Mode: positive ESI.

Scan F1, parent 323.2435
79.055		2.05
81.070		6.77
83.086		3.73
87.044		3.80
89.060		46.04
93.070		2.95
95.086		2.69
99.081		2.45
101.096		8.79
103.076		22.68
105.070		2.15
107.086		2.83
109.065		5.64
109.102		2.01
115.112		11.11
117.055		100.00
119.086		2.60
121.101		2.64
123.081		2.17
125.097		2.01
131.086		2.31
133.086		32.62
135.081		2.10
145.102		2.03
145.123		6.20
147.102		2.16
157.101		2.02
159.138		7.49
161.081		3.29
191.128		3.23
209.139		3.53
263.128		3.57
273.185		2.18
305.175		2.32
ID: Ion C16H35O6+, likely [M+H]+ of C16H34O6; structure open. Estimated probability 0.98. tR 435 s.
Assigned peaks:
- 81.070 = C6H9+
- 89.060 = C4H9O2+
- 101.096 = C6H13O+
- 103.076 = C5H11O2+
- 109.065 = C7H9O+
- 115.112 = C7H15O+
- 117.055 = C5H9O3+
- 145.123 = C8H17O2+ loss of C8H18O4
- 159.138 = C9H19O2+ loss of C7H16O4
Structure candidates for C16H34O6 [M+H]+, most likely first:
- CCCCCOCCOCCOCCOCCOCCOC: 0.18
- other: 0.82

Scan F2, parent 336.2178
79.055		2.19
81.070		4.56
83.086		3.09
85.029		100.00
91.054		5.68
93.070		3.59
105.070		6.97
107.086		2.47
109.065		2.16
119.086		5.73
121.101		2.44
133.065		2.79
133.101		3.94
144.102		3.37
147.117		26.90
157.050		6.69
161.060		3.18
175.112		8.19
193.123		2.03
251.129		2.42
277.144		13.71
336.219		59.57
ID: Ion formula C19H30NO4+; adduct and structure open. Class: Fatty Acyls. Estimated probability 1.00. tR 436 s.
Assigned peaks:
- 81.070 = C6H9+
- 85.029 = C4H5O2+
- 91.054 = C7H7+
- 105.070 = C8H9+
- 119.086 = C9H11+
- 147.117 = C11H15+ loss of C8H15NO4
- 157.050 = C7H9O4+ loss of C12H21N
- 175.112 = C12H15O+ loss of C7H15NO3
- 277.144 = C16H21O4+ loss of C3H9N
- 336.219 = C19H30NO4+ (precursor)

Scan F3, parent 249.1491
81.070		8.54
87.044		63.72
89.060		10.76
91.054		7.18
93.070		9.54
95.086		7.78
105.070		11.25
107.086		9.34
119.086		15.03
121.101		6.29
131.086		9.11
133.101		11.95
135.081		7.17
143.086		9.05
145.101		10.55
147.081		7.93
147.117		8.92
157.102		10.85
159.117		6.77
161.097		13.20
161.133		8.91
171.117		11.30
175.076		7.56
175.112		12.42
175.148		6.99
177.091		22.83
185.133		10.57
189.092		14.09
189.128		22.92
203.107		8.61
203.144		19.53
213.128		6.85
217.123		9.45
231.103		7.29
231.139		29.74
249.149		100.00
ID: Ion C15H21O3+, likely [M+H]+ of C15H20O3; structure open. Estimated probability 0.78. tR 438 s.
Assigned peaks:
- 81.070 = C6H9+ loss of C9H12O3
- 87.044 = C4H7O2+ loss of C11H14O
- 91.054 = C7H7+ loss of C8H14O3
- 93.070 = C7H9+ loss of C8H12O3
- 95.086 = C7H11+ loss of C8H10O3
- 105.070 = C8H9+ loss of C7H12O3
- 107.086 = C8H11+ loss of C7H10O3
- 119.086 = C9H11+ loss of C6H10O3
- 121.101 = C9H13+ loss of C6H8O3
- 131.086 = C10H11+ loss of C5H10O3
- 135.081 = C9H11O+ loss of C6H10O2
- 143.086 = C11H11+ loss of C4H10O3
- 145.101 = C11H13+ loss of C4H8O3
- 147.081 = C10H11O+ loss of C5H10O2
- 147.117 = C11H15+ loss of C4H6O3
- 157.102 = C12H13+ loss of C3H8O3
- 159.117 = C12H15+ loss of C3H6O3
- 161.097 = C11H13O+ loss of C4H8O2
- 161.133 = C12H17+ loss of C3H4O3
- 171.117 = C13H15+ loss of C2H6O3
- 175.076 = C11H11O2+ loss of C4H10O
- 175.112 = C12H15O+ loss of C3H6O2
- 175.148 = C13H19+ loss of C2H2O3
- 177.091 = C11H13O2+ loss of C4H8O
- 185.133 = C14H17+ loss of CH2O2 + H2O
- 189.092 = C12H13O2+ loss of C3H8O
- 189.128 = C13H17O+ loss of C2H4O2
- 203.107 = C13H15O2+ loss of C2H6O
- 203.144 = C14H19O+ loss of CH2O2
- 213.128 = C15H17O+ loss of 2 H2O
- 217.123 = C14H17O2+ loss of CH4O
- 231.139 = C15H19O2+ loss of H2O
- 249.149 = C15H21O3+ (precursor)

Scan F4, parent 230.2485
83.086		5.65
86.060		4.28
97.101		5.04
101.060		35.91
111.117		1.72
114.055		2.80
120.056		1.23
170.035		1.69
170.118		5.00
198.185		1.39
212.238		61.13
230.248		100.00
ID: Ion C14H32NO+, likely [M+H]+ of C14H31NO; structure open. Estimated probability 0.99. tR 439 s.
Assigned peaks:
- 83.086 = C6H11+ loss of C8H21NO
- 97.101 = C7H13+ loss of C7H19NO
- 212.238 = C14H30N+ loss of H2O
- 230.248 = C14H32NO+ (precursor)

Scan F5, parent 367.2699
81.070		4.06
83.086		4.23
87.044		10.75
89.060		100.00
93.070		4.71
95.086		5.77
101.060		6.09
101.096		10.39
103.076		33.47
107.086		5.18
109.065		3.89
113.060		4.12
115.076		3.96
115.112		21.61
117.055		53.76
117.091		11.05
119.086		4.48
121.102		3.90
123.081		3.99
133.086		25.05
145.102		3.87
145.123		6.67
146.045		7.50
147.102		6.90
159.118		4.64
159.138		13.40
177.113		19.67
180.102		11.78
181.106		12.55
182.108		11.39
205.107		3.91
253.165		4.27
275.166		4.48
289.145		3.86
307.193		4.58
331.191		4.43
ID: Ion C18H39O7+, likely [M+H]+ of C18H38O7; structure open. Class: Organooxygen compounds. Estimated probability 0.96. tR 441 s.
Assigned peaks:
- 81.070 = C6H9+
- 83.086 = C6H11+
- 87.044 = C4H7O2+
- 89.060 = C4H9O2+
- 93.070 = C7H9+
- 95.086 = C7H11+
- 101.060 = C5H9O2+
- 101.096 = C6H13O+
- 103.076 = C5H11O2+
- 107.086 = C8H11+
- 113.060 = C6H9O2+
- 115.112 = C7H15O+
- 117.055 = C5H9O3+
- 117.091 = C6H13O2+
- 119.086 = C9H11+
- 145.123 = C8H17O2+
- 147.102 = C7H15O3+
- 159.118 = C12H15+
- 159.138 = C9H19O2+
- 177.113 = C8H17O4+ loss of C10H22O3
- 253.165 = C11H25O6+ loss of C7H14O

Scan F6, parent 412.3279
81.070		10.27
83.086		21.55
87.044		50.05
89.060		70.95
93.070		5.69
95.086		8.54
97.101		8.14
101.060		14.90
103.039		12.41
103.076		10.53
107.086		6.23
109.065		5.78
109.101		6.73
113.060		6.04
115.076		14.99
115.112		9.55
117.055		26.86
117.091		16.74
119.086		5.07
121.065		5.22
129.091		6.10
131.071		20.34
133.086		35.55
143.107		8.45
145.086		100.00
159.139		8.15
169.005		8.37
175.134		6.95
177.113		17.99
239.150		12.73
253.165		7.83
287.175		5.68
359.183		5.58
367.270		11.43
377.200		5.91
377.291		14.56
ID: Ion C20H46NO7+, likely [M+NH4]+ of C20H42O7; structure open. Estimated probability 0.90. tR 441 s.
Assigned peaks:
- 81.070 = C6H9+
- 83.086 = C6H11+
- 87.044 = C4H7O2+
- 89.060 = C4H9O2+
- 93.070 = C7H9+
- 95.086 = C7H11+
- 97.101 = C7H13+
- 101.060 = C5H9O2+
- 103.039 = C4H7O3+
- 103.076 = C5H11O2+
- 107.086 = C8H11+
- 109.065 = C7H9O+
- 109.101 = C8H13+
- 113.060 = C6H9O2+
- 115.076 = C6H11O2+
- 115.112 = C7H15O+
- 117.055 = C5H9O3+
- 117.091 = C6H13O2+
- 119.086 = C9H11+
- 121.065 = C8H9O+
- 129.091 = C7H13O2+
- 131.071 = C6H11O3+
- 143.107 = C8H15O2+
- 145.086 = C7H13O3+
- 159.139 = C9H19O2+
- 175.134 = C9H19O3+
- 177.113 = C8H17O4+
- 239.150 = C10H23O6+ loss of C10H23NO
- 253.165 = C11H25O6+ loss of C9H21NO
- 367.270 = C18H39O7+ loss of C2H7N
- 377.291 = C20H41O6+ loss of H2O + NH3

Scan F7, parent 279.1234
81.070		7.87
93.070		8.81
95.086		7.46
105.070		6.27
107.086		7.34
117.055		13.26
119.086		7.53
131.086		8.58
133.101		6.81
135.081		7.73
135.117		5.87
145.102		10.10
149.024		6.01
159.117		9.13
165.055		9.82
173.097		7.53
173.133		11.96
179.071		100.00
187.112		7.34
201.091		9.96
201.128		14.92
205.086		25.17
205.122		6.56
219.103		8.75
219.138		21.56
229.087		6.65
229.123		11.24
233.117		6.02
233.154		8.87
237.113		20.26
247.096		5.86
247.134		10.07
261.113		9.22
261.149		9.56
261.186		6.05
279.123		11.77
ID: Ion formula C15H19O5+; adduct and structure open. Estimated probability 1.00. tR 443 s.
Assigned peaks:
- 81.070 = C6H9+ loss of C9H10O5
- 93.070 = C7H9+ loss of C8H10O5
- 95.086 = C7H11+ loss of C8H8O5
- 105.070 = C8H9+ loss of C7H10O5
- 107.086 = C8H11+ loss of C7H8O5
- 117.055 = C5H9O3+ loss of C10H10O2
- 119.086 = C9H11+ loss of C6H8O5
- 131.086 = C10H11+ loss of C5H8O5
- 135.081 = C9H11O+ loss of C6H8O4
- 135.117 = C10H15+ loss of C5H4O5
- 145.102 = C11H13+ loss of C4H6O5
- 149.024 = C8H5O3+ loss of C7H14O2
- 159.117 = C12H15+ loss of C3H4O5
- 165.055 = C9H9O3+ loss of C6H10O2
- 173.097 = C12H13O+ loss of C3H6O4
- 173.133 = C13H17+ loss of C2H2O5
- 179.071 = C10H11O3+ loss of C5H8O2
- 187.112 = C13H15O+ loss of C2H4O4
- 201.091 = C13H13O2+ loss of C2H6O3
- 201.128 = C14H17O+ loss of CH2O4
- 205.086 = C12H13O3+ loss of C3H6O2
- 205.122 = C13H17O2+ loss of C2H2O3
- 219.103 = C13H15O3+ loss of C2H4O2
- 229.087 = C14H13O3+ loss of CH6O2
- 233.117 = C14H17O3+ loss of CH2O2
- 237.113 = C13H17O4+ loss of C2H2O
- 247.096 = C14H15O4+ loss of CH4O
- 261.113 = C15H17O4+ loss of H2O
- 279.123 = C15H19O5+ (precursor)

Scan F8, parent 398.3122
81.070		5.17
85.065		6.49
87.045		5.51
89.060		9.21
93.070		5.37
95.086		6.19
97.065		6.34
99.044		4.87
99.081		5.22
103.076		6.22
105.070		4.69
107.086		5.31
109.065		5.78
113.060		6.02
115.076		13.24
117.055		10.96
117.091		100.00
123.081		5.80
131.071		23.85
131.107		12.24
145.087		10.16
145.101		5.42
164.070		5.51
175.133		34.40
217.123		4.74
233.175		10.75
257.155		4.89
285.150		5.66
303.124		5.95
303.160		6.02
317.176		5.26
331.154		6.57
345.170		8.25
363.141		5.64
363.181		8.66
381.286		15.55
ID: Ion C19H44NO7+, likely [M+NH4]+ of C19H40O7; structure open. Class: Organooxygen compounds. Estimated probability 0.92. tR 443 s.
Assigned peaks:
- 81.070 = C6H9+
- 85.065 = C5H9O+
- 87.045 = C4H7O2+
- 89.060 = C4H9O2+
- 93.070 = C7H9+
- 95.086 = C7H11+
- 97.065 = C6H9O+
- 99.044 = C5H7O2+
- 99.081 = C6H11O+
- 103.076 = C5H11O2+
- 105.070 = C8H9+
- 107.086 = C8H11+
- 109.065 = C7H9O+
- 113.060 = C6H9O2+
- 115.076 = C6H11O2+
- 117.055 = C5H9O3+
- 117.091 = C6H13O2+
- 123.081 = C8H11O+
- 131.071 = C6H11O3+
- 131.107 = C7H15O2+
- 145.087 = C7H13O3+
- 145.101 = C11H13+
- 175.133 = C9H19O3+
- 381.286 = C19H41O7+ loss of NH3
Structure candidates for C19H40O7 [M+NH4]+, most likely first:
- COCC(C)OCC(C)OCC(C)OCC(C)OCC(C)OCC(C)O: 0.07
- COCCCOCCCOCCCOCCCOCCCOCCCO: 0.07
- COC(C)COC(C)COC(C)COC(C)COC(C)COC(C)CO: 0.04
- other: 0.82

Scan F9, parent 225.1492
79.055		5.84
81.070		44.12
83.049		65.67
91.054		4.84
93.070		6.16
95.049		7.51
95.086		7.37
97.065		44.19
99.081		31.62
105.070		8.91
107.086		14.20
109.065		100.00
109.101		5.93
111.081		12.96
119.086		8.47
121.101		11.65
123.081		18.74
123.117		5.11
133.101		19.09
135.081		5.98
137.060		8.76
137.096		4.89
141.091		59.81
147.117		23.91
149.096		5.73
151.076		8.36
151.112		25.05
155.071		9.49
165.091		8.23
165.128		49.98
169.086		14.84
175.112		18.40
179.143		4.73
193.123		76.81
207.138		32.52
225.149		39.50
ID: Ion C13H21O3+, likely [M+H]+ of C13H20O3; structure open. Estimated probability 1.00. tR 445 s.
Assigned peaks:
- 79.055 = C6H7+ loss of C7H14O3
- 81.070 = C6H9+ loss of C7H12O3
- 83.049 = C5H7O+ loss of C8H14O2
- 91.054 = C7H7+ loss of C6H14O3
- 93.070 = C7H9+ loss of C6H12O3
- 95.049 = C6H7O+ loss of C7H14O2
- 95.086 = C7H11+ loss of C6H10O3
- 97.065 = C6H9O+ loss of C7H12O2
- 99.081 = C6H11O+ loss of C7H10O2
- 105.070 = C8H9+ loss of C5H12O3
- 107.086 = C8H11+ loss of C5H10O3
- 109.065 = C7H9O+ loss of C6H12O2
- 109.101 = C8H13+ loss of C5H8O3
- 111.081 = C7H11O+ loss of C6H10O2
- 119.086 = C9H11+ loss of C4H10O3
- 121.101 = C9H13+ loss of C4H8O3
- 123.081 = C8H11O+ loss of C5H10O2
- 123.117 = C9H15+ loss of C4H6O3
- 135.081 = C9H11O+ loss of C4H10O2
- 137.060 = C8H9O2+ loss of C5H12O
- 137.096 = C9H13O+ loss of C4H8O2
- 141.091 = C8H13O2+ loss of C5H8O
- 147.117 = C11H15+ loss of C2H6O3
- 149.096 = C10H13O+ loss of C3H8O2
- 151.076 = C9H11O2+ loss of C4H10O
- 151.112 = C10H15O+ loss of C3H6O2
- 155.071 = C8H11O3+ loss of C5H10
- 165.091 = C10H13O2+ loss of C3H8O
- 165.128 = C11H17O+ loss of C2H4O2
- 169.086 = C9H13O3+ loss of C4H8
- 175.112 = C12H15O+ loss of CH6O2
- 179.143 = C12H19O+ loss of CH2O2
- 193.123 = C12H17O2+ loss of CH4O
- 207.138 = C13H19O2+ loss of H2O
- 225.149 = C13H21O3+ (precursor)

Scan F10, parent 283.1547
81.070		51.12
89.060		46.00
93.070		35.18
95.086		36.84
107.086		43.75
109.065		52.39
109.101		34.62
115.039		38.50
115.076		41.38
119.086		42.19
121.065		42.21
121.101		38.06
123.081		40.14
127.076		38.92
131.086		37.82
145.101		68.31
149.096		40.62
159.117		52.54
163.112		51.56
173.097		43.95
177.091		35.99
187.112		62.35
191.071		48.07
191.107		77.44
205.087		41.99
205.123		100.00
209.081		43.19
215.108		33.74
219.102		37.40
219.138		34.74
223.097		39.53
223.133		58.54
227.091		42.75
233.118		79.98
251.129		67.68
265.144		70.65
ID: Ion formula C15H23O5+; adduct and structure open. Estimated probability 1.00. tR 447 s.
Assigned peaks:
- 81.070 = C6H9+
- 89.060 = C4H9O2+ loss of C11H14O3
- 93.070 = C7H9+ loss of C8H14O5
- 95.086 = C7H11+ loss of C8H12O5
- 107.086 = C8H11+ loss of C7H12O5
- 109.065 = C7H9O+ loss of C8H14O4
- 109.101 = C8H13+ loss of C7H10O5
- 115.039 = C5H7O3+ loss of C10H16O2
- 115.076 = C6H11O2+ loss of C9H12O3
- 119.086 = C9H11+ loss of C6H12O5
- 121.065 = C8H9O+ loss of C7H14O4
- 121.101 = C9H13+ loss of C6H10O5
- 123.081 = C8H11O+ loss of C7H12O4
- 127.076 = C7H11O2+ loss of C8H12O3
- 131.086 = C10H11+ loss of C5H12O5
- 145.101 = C11H13+ loss of C4H10O5
- 149.096 = C10H13O+ loss of C5H10O4
- 159.117 = C12H15+ loss of C3H8O5
- 163.112 = C11H15O+ loss of C4H8O4
- 173.097 = C12H13O+ loss of C3H10O4
- 177.091 = C11H13O2+ loss of C4H10O3
- 187.112 = C13H15O+ loss of C2H8O4
- 191.107 = C12H15O2+ loss of C3H8O3
- 205.087 = C12H13O3+ loss of C3H10O2
- 205.123 = C13H17O2+ loss of C2H6O3
- 209.081 = C11H13O4+ loss of C4H10O
- 215.108 = C14H15O2+ loss of CH8O3
- 219.102 = C13H15O3+ loss of C2H8O2
- 219.138 = C14H19O2+ loss of CH2O2 + H2O
- 223.097 = C12H15O4+ loss of C3H8O
- 223.133 = C13H19O3+ loss of C2H4O2
- 227.091 = C11H15O5+ loss of C4H8
- 233.118 = C14H17O3+ loss of CH6O2
- 251.129 = C14H19O4+ loss of CH4O
- 265.144 = C15H21O4+ loss of H2O

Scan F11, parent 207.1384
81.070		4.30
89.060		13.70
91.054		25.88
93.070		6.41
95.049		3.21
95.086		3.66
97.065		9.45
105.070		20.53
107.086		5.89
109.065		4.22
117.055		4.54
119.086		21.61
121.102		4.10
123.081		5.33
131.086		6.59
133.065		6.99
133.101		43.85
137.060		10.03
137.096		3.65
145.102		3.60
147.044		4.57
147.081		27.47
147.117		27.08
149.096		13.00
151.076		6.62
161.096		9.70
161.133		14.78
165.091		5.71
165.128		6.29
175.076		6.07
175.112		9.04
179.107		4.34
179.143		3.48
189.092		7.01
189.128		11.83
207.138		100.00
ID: Ion formula C13H19O2+; adduct and structure open. Estimated probability 1.00. tR 448 s.
Assigned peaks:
- 81.070 = C6H9+ loss of C7H10O2
- 91.054 = C7H7+ loss of C6H12O2
- 93.070 = C7H9+ loss of C6H10O2
- 95.049 = C6H7O+ loss of C7H12O
- 95.086 = C7H11+ loss of C6H8O2
- 97.065 = C6H9O+ loss of C7H10O
- 105.070 = C8H9+ loss of C5H10O2
- 107.086 = C8H11+ loss of C5H8O2
- 109.065 = C7H9O+ loss of C6H10O
- 119.086 = C9H11+ loss of C4H8O2
- 121.102 = C9H13+ loss of C4H6O2
- 123.081 = C8H11O+ loss of C5H8O
- 131.086 = C10H11+ loss of C3H8O2
- 133.065 = C9H9O+ loss of C4H10O
- 137.060 = C8H9O2+ loss of C5H10
- 137.096 = C9H13O+ loss of C4H6O
- 145.102 = C11H13+ loss of C2H6O2
- 147.081 = C10H11O+ loss of C3H8O
- 147.117 = C11H15+ loss of C2H4O2
- 149.096 = C10H13O+ loss of C3H6O
- 151.076 = C9H11O2+ loss of C4H8
- 161.096 = C11H13O+ loss of C2H6O
- 161.133 = C12H17+ loss of CH2O2
- 165.091 = C10H13O2+ loss of C3H6
- 165.128 = C11H17O+ loss of C2H2O
- 175.112 = C12H15O+ loss of CH4O
- 179.107 = C11H15O2+ loss of C2H4
- 179.143 = C12H19O+ loss of CO
- 189.128 = C13H17O+ loss of H2O
- 207.138 = C13H19O2+ (precursor)

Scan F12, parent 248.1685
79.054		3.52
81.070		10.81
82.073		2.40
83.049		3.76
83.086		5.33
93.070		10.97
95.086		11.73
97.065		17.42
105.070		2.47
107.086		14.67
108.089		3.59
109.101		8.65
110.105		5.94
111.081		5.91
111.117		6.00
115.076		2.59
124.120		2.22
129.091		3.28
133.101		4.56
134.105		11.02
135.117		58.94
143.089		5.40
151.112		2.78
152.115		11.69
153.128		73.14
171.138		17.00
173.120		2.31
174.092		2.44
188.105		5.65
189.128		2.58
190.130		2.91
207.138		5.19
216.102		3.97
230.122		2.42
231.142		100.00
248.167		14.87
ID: Ion formula C12H26NO2S+; adduct and structure open. Estimated probability 0.98. tR 450 s.
Assigned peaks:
- 81.070 = C6H9+ loss of C6H17NO2S
- 83.086 = C6H11+ loss of C6H15NO2S
- 93.070 = C7H9+ loss of C5H17NO2S
- 95.086 = C7H11+ loss of C5H15NO2S
- 97.065 = C6H9O+ loss of C6H17NOS
- 107.086 = C8H11+ loss of C4H15NO2S
- 109.101 = C8H13+ loss of C4H13NO2S
- 111.081 = C7H11O+ loss of C5H15NOS
- 111.117 = C8H15+ loss of C4H11NO2S
- 135.117 = C10H15+ loss of C2H11NO2S
- 143.089 = C8H15S+ loss of C4H11NO2
- 153.128 = C10H17O+ loss of C2H9NOS
- 171.138 = C10H19O2+ loss of C2H7NS
- 231.142 = C12H23O2S+ loss of NH3
- 248.167 = C12H26NO2S+ (precursor)

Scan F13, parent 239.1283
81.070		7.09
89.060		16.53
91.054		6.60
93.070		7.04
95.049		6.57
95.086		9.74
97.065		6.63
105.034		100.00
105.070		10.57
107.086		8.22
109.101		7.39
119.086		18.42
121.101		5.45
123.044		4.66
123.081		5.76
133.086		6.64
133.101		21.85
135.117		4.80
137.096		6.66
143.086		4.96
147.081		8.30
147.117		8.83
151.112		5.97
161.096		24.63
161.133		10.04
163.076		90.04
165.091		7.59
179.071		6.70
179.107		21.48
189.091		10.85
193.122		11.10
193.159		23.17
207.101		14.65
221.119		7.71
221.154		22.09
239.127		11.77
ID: Ion C13H19O4+, likely [M+H]+ of C13H18O4; structure open. Estimated probability 0.98. tR 451 s.
Assigned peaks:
- 81.070 = C6H9+ loss of C7H10O4
- 89.060 = C4H9O2+ loss of C9H10O2
- 91.054 = C7H7+ loss of C6H12O4
- 93.070 = C7H9+ loss of C6H10O4
- 95.049 = C6H7O+ loss of C7H12O3
- 95.086 = C7H11+ loss of C6H8O4
- 97.065 = C6H9O+ loss of C7H10O3
- 105.034 = C7H5O+ loss of C6H14O3
- 105.070 = C8H9+ loss of C5H10O4
- 107.086 = C8H11+ loss of C5H8O4
- 109.101 = C8H13+ loss of C5H6O4
- 119.086 = C9H11+ loss of C4H8O4
- 121.101 = C9H13+ loss of C4H6O4
- 123.044 = C7H7O2+ loss of C6H12O2
- 123.081 = C8H11O+ loss of C5H8O3
- 135.117 = C10H15+ loss of C3H4O4
- 137.096 = C9H13O+ loss of C4H6O3
- 143.086 = C11H11+ loss of C2H8O4
- 147.081 = C10H11O+ loss of C3H8O3
- 147.117 = C11H15+ loss of C2H4O4
- 151.112 = C10H15O+ loss of C3H4O3
- 161.096 = C11H13O+ loss of C2H6O3
- 161.133 = C12H17+ loss of CH2O4
- 163.076 = C10H11O2+ loss of C3H8O2
- 165.091 = C10H13O2+ loss of C3H6O2
- 179.071 = C10H11O3+ loss of C3H8O
- 179.107 = C11H15O2+ loss of C2H4O2
- 189.091 = C12H13O2+ loss of CH6O2
- 193.122 = C12H17O2+ loss of CH2O2
- 207.101 = C12H15O3+ loss of CH4O
- 221.119 = C13H17O3+ loss of H2O
- 239.127 = C13H19O4+ (precursor)

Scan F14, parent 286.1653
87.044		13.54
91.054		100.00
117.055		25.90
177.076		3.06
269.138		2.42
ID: Ion formula C14H24NO5+; adduct and structure open. Estimated probability 1.00. tR 453 s.
Assigned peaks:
- 87.044 = C4H7O2+ loss of C10H17NO3
- 91.054 = C7H7+ loss of C7H17NO5
- 117.055 = C5H9O3+ loss of C9H15NO2

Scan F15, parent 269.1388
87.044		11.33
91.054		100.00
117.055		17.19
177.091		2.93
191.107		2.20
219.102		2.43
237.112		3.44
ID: Ion C14H21O5+, likely [M+H]+ of C14H20O5; structure open. Estimated probability 0.94. tR 453 s.
Assigned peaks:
- 87.044 = C4H7O2+ loss of C10H14O3
- 91.054 = C7H7+ loss of C7H14O5
- 117.055 = C5H9O3+ loss of C9H12O2

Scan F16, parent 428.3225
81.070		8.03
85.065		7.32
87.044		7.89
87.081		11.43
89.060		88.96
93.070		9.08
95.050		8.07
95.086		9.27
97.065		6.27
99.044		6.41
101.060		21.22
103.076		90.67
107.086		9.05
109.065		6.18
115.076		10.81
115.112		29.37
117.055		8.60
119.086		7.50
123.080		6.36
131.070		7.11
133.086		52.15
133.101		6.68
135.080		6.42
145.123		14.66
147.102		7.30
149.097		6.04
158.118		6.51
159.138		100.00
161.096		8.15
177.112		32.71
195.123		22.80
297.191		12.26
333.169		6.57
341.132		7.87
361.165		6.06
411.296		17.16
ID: Ion C20H46NO8+, likely [M+NH4]+ of C20H42O8; structure open. Estimated probability 0.95. tR 455 s.
Assigned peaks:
- 81.070 = C6H9+
- 85.065 = C5H9O+
- 87.044 = C4H7O2+
- 87.081 = C5H11O+
- 89.060 = C4H9O2+
- 93.070 = C7H9+
- 95.050 = C6H7O+
- 95.086 = C7H11+
- 97.065 = C6H9O+
- 99.044 = C5H7O2+
- 101.060 = C5H9O2+
- 103.076 = C5H11O2+
- 107.086 = C8H11+
- 109.065 = C7H9O+
- 115.076 = C6H11O2+
- 115.112 = C7H15O+
- 117.055 = C5H9O3+
- 119.086 = C9H11+
- 123.080 = C8H11O+
- 131.070 = C6H11O3+
- 135.080 = C9H11O+
- 145.123 = C8H17O2+
- 147.102 = C7H15O3+
- 149.097 = C10H13O+
- 158.118 = C8H16NO2+
- 159.138 = C9H19O2+
- 161.096 = C11H13O+
- 177.112 = C8H17O4+
- 195.123 = C8H19O5+
- 297.191 = C13H29O7+ loss of C7H17NO
- 411.296 = C20H43O8+ loss of NH3
Structure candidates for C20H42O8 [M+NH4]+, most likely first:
- CCC(C)COCCOCCOCCOCCOCCOCCOCCOC: 0.07
- CCCCCOCCOCCOCCOCCOCCOCCOCCOC: 0.06
- other: 0.87

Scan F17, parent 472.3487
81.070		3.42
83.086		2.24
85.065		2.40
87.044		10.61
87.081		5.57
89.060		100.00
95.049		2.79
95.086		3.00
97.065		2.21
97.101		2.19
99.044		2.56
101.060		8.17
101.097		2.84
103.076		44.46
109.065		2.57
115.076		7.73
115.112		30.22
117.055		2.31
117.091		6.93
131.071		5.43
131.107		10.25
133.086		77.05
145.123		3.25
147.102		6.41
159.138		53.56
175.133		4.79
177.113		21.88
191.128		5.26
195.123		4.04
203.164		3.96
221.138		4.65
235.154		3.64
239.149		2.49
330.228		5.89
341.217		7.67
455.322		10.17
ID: Ion C22H50NO9+, likely [M+NH4]+ of C22H46O9; structure open. Estimated probability 0.98. tR 455 s.
Assigned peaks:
- 87.044 = C4H7O2+
- 87.081 = C5H11O+
- 89.060 = C4H9O2+
- 101.060 = C5H9O2+
- 103.076 = C5H11O2+
- 115.076 = C6H11O2+
- 115.112 = C7H15O+
- 117.091 = C6H13O2+
- 131.071 = C6H11O3+
- 131.107 = C7H15O2+
- 147.102 = C7H15O3+
- 159.138 = C9H19O2+
- 175.133 = C9H19O3+
- 177.113 = C8H17O4+
- 191.128 = C9H19O4+
- 195.123 = C8H19O5+
- 221.138 = C10H21O5+
- 341.217 = C15H33O8+ loss of C7H17NO
- 455.322 = C22H47O9+ loss of NH3

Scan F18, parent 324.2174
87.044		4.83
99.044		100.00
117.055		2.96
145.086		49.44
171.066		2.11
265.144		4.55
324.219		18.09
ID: Ion formula C18H30NO4+; adduct and structure open. Estimated probability 0.99. tR 455 s.
Assigned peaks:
- 87.044 = C4H7O2+
- 99.044 = C5H7O2+
- 145.086 = C7H13O3+ loss of C11H17NO
- 265.144 = C15H21O4+ loss of C3H9N
- 324.219 = C18H30NO4+ (precursor)

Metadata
Source given for the study: environmental samples
Acquired on: Q Exactive
Material: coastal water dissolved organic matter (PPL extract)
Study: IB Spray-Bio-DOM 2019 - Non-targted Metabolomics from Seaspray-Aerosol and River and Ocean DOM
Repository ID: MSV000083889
